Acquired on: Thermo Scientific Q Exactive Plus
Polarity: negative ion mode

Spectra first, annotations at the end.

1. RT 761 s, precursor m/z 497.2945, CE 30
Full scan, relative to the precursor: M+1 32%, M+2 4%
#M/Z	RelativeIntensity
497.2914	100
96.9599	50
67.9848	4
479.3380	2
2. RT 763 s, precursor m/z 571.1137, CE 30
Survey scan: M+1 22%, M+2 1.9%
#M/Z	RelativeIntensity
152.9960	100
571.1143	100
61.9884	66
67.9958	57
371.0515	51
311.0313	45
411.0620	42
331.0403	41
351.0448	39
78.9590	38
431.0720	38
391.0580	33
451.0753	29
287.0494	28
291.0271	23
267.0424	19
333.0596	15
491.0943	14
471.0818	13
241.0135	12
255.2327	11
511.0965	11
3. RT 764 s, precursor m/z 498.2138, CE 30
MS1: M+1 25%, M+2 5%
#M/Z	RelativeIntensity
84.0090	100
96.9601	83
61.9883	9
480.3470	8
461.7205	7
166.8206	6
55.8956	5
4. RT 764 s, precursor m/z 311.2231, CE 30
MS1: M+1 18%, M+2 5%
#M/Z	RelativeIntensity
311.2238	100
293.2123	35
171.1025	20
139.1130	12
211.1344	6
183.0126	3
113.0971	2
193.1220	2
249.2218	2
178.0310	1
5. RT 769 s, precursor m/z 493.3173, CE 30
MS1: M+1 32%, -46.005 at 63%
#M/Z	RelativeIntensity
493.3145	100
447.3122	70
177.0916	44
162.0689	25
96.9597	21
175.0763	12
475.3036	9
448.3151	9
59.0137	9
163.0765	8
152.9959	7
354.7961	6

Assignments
1 (497.2945): Ion C27H45O6S-, likely [M-H]- of C27H46O6S; structure open.
Chance of each structure for C27H46O6S [M-H]-: C=C(C)CCCC(COS(=O)(=O)O)C1CCC2C3CCC4C(O)C(O)CCC4(C)C3CCC12C: 0.14 | CC(C)C(CCC(C)C1CCC2C3C(O)C=C4CC(O)CCC4(C)C3CCC12C)OS(=O)(=O)O (in silico): 0.03 | not listed: 0.83
Assigned peaks: 96.9599 HO4S- | 497.2914 C27H45O6S- (precursor)
2 (571.1137): Unknown.
3 (498.2138): No confident match or formula.
4 (311.2231): Ion formula C18H31O4-; adduct and structure open. Class: Fatty Acyls.
Assigned peaks: 113.0971 C7H13O- | 139.1130 C9H15O- | 171.1025 C9H15O3- | 211.1344 C12H19O3- | 249.2218 C17H29O- | 293.2123 C18H29O3- | 311.2238 C18H31O4- (precursor)
5 (493.3173): Tentative composition C28H45O7-.
Assigned peaks: 59.0137 C2H3O2- | 162.0689 C10H10O2-• | 163.0765 C10H11O2- | 175.0763 C11H11O2- | 177.0916 C11H13O2- | 447.3122 C27H43O5- | 493.3145 C28H45O7- (precursor)
